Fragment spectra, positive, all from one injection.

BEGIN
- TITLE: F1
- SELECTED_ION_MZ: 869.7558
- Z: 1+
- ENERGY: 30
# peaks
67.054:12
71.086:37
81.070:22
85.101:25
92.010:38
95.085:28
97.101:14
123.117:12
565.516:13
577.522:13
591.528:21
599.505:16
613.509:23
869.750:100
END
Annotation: Tentative composition C54H102NaO6+. Retention 1594 s.

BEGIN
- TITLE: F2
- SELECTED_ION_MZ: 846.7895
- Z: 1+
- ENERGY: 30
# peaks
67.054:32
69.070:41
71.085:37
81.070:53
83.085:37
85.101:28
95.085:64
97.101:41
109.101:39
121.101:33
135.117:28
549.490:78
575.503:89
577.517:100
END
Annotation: Ion formula C54H104NO5+; adduct and structure open. This ion alone may not settle the call. Confidence 0.98. Retention 1599 s.

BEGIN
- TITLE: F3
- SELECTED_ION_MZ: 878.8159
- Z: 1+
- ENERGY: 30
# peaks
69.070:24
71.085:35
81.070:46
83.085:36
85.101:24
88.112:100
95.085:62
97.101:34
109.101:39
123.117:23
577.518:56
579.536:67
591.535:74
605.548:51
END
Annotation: Ion formula C55H108NO6+; adduct and structure open. Likely class: Glycerolipids. Confidence 0.99. Retention 1609 s.

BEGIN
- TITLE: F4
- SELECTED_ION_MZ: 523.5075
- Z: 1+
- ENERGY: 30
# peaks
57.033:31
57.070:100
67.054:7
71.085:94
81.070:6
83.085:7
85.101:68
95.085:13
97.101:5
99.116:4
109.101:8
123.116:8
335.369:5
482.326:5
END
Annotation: Tentative composition C34H67O3+. Confidence 0.62. Retention 1603 s.

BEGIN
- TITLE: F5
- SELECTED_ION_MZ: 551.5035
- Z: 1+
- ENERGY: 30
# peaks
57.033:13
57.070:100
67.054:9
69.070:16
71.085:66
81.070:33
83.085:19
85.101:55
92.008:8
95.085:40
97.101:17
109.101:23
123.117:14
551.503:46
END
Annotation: Ion formula C35H67O4+; adduct and structure open. Likely class: Glycerolipids. Confidence 1.00. Retention 1614 s.

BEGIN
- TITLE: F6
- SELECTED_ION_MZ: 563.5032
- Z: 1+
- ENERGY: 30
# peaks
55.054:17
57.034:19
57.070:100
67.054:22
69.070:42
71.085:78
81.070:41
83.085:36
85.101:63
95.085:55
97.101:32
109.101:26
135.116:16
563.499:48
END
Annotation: Ion formula C36H67O4+; adduct and structure open. Likely class: Glycerolipids. Confidence 0.99. Retention 1609 s.

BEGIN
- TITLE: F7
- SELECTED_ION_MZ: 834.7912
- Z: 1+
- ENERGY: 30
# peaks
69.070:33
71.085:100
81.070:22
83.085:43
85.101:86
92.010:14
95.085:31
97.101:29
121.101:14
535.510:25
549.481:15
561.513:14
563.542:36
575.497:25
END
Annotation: C53H104NO5+; most likely C53H100O5 as [M+NH4]+. No structure assigned. Likely class: Glycerolipids. Confidence 0.97. Retention 1609 s.

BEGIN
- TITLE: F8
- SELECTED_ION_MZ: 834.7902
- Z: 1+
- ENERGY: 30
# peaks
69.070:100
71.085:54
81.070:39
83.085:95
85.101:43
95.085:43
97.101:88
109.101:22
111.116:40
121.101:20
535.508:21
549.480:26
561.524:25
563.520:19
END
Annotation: C53H104NO5+; most likely C53H100O5 as [M+NH4]+. No structure assigned. Likely class: Glycerolipids. Confidence 0.95. Retention 1595 s.

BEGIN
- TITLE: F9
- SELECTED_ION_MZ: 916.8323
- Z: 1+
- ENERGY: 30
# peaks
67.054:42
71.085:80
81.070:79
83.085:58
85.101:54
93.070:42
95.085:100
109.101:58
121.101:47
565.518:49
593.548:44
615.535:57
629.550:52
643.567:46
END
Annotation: Lipid: TG 55:3 (C58H106O6, [M+NH4]+). Sum composition; the individual chains are not resolved. Retention 1613 s.

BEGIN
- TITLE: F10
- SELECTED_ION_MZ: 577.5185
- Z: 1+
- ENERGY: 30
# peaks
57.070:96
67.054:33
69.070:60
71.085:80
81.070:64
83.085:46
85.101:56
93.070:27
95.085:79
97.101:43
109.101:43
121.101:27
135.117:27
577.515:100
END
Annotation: Ion formula C37H69O4+; adduct and structure open. Likely class: Glycerolipids. Confidence 1.00. Retention 1610 s.

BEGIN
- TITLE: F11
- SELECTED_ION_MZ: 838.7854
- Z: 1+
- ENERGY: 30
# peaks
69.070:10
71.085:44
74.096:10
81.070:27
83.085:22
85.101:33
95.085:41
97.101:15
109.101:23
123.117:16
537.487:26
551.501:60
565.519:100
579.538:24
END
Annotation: Lipid: TG 49:0 (C52H100O6, [M+NH4]+). Only the total of carbons and double bonds is known. Retention 1613 s.

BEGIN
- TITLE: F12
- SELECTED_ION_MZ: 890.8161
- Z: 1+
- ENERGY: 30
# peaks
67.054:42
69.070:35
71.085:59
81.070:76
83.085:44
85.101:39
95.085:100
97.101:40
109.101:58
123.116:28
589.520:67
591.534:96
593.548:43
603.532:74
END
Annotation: Ion formula C56H108NO6+; adduct and structure open. Likely class: Glycerolipids. Confidence 1.00. Retention 1611 s.

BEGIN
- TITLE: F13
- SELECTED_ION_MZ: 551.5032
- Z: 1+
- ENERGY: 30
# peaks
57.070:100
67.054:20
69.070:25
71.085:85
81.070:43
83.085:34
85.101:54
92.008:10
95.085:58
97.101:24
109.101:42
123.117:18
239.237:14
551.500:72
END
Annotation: Ion formula C35H67O4+; adduct and structure open. Likely class: Glycerolipids. Confidence 1.00. Retention 1607 s.

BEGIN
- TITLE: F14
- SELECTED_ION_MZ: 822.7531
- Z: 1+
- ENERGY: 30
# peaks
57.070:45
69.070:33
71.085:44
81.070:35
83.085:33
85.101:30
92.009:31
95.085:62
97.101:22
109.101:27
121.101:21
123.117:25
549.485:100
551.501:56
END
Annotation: Level 3: TG 48:1 | C51H96O6 | [M+NH4]+. Sum composition; the individual chains are not resolved. Retention 1605 s.

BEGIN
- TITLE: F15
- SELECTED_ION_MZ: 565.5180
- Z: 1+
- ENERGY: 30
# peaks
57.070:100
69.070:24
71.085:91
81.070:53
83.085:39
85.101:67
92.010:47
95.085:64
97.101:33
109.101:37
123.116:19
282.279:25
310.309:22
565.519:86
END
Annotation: Ion formula C36H69O4+; adduct and structure open. Likely class: Glycerolipids. Confidence 0.93. Retention 1596 s.

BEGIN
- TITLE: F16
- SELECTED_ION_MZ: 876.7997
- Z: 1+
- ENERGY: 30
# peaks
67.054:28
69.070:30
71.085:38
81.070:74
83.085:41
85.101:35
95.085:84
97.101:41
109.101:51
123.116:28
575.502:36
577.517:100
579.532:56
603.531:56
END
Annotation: [M+NH4]+ of TG 52:2, C55H102O6 (rule-based lipid annotation). Retention 1596 s.

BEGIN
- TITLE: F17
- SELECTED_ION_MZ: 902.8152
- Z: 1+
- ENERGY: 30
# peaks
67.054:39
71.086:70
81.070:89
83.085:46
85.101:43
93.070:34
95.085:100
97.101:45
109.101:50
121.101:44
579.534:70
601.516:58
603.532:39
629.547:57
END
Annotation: Level 3: TG 54:3 | C57H104O6 | [M+NH4]+. Retention 1595 s.

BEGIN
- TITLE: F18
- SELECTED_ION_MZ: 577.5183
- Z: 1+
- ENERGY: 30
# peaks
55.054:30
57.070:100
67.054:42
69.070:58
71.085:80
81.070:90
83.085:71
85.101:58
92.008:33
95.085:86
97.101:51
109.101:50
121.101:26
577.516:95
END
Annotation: Ion formula C37H69O4+; adduct and structure open. Likely class: Glycerolipids. Confidence 1.00. Retention 1595 s.

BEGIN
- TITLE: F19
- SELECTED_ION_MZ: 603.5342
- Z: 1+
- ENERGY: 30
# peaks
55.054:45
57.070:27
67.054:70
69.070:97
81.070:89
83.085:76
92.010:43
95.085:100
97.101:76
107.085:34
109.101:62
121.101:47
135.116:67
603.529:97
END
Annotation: No confident match or formula. Retention 1593 s.

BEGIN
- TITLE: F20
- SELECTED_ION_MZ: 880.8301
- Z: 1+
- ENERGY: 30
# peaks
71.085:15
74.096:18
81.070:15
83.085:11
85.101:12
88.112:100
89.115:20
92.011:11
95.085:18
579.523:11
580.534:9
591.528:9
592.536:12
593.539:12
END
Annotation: Ion formula C55H110NO6+; adduct and structure open. Likely class: Glycerolipids. Confidence 0.99. Retention 1604 s.

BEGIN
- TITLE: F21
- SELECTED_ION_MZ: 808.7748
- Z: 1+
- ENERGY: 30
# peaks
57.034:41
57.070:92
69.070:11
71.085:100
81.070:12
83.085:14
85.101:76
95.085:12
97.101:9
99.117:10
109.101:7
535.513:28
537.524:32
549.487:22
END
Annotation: C51H102NO5+; most likely C51H98O5 as [M+NH4]+. No structure assigned. Likely class: Glycerolipids. Confidence 0.98. Retention 1613 s.

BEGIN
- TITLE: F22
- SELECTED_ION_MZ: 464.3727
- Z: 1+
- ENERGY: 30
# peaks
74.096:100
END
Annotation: Tentative composition C28H50NO4+. Confidence 0.78. Retention 1602 s.

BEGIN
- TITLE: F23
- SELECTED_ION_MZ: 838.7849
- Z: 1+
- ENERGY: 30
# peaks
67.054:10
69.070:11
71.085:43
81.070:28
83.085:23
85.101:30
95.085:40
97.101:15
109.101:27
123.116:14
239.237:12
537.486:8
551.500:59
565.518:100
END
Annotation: Level 3: TG 49:0 | C52H100O6 | [M+NH4]+. Only the total of carbons and double bonds is known. Retention 1599 s.

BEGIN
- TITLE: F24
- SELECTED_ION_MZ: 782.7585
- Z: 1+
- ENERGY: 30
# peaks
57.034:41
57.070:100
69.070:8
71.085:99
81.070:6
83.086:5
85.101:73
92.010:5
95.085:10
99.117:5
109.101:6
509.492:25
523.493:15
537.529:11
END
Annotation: C49H100NO5+; most likely C49H96O5 as [M+NH4]+. No structure assigned. Likely class: Glycerolipids. Confidence 0.98. Retention 1608 s.

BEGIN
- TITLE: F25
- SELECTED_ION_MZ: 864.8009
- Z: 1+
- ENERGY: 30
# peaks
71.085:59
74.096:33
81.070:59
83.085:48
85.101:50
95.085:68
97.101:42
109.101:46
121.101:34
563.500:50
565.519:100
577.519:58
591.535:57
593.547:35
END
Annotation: Ion formula C54H106NO6+; adduct and structure open. Likely class: Glycerolipids. Confidence 1.00. Retention 1612 s.

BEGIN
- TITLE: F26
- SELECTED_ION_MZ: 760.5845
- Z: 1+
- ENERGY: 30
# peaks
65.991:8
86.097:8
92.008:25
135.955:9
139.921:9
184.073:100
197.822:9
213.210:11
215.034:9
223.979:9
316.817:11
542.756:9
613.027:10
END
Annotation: PC 34:1, C42H82NO8P, [M+H]+; phosphatidylcholine by its class-specific fragments. Retention 1601 s.

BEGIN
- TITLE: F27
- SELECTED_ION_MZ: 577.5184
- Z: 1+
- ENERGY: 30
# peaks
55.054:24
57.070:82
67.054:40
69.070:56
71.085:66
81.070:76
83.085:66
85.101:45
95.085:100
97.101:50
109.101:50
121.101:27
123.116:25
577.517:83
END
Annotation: Ion formula C37H69O4+; adduct and structure open. Likely class: Glycerolipids. Confidence 1.00. Retention 1601 s.

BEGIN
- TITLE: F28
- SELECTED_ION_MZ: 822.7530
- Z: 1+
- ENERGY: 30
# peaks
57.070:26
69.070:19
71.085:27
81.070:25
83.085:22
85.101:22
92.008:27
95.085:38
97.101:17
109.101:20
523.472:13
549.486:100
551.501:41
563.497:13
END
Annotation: [M+NH4]+ of TG 48:1, C51H96O6 (rule-based lipid annotation). Only the total of carbons and double bonds is known. Retention 1596 s.

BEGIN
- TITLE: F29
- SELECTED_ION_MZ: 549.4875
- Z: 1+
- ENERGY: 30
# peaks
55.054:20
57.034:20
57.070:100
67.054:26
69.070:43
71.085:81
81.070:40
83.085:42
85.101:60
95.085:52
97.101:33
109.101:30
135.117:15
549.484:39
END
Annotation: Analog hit: DG 34:1 | [M+H-H2O]+ | delta -28.0313 | -C2H4. That gives C35H65O4+. Retention 1607 s.

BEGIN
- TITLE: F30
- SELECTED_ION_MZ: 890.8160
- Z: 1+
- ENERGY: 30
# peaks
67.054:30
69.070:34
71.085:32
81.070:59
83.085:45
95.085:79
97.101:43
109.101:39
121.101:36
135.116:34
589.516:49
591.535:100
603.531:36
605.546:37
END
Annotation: Ion formula C56H108NO6+; adduct and structure open. Likely class: Glycerolipids. Confidence 0.98. Retention 1604 s.

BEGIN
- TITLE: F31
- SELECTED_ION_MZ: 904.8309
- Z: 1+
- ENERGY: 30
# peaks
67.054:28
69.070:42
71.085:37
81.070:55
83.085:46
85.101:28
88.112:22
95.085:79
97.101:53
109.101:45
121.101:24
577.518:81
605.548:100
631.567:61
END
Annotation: Ion formula C57H110NO6+; adduct and structure open. Likely class: Glycerolipids. Confidence 1.00. Retention 1609 s.

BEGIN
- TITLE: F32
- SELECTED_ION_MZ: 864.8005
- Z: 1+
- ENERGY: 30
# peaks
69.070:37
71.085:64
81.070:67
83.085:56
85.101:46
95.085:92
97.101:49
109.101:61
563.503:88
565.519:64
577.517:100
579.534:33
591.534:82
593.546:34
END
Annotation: [M+NH4]+ of TG 51:1, C54H102O6 (rule-based lipid annotation). Only the total of carbons and double bonds is known. Retention 1606 s.

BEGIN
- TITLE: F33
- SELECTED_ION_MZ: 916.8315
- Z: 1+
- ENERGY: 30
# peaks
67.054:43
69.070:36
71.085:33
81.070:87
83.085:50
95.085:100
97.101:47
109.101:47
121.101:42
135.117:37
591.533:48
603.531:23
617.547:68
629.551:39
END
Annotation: Level 3: TG 55:3 | C58H106O6 | [M+NH4]+. Only the total of carbons and double bonds is known. Retention 1600 s.

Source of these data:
Organism: Mus musculus
Instrument: Thermo Q Exactive Orbitrap
Run details: dose: 100 uM; material: differentiated adipocytes (cultured cells); treatment: odd-chain fatty acid mix (FA 15:0, FA 17:0); genotype: wild type; strain: 3T3-L1; time: 96 h
Data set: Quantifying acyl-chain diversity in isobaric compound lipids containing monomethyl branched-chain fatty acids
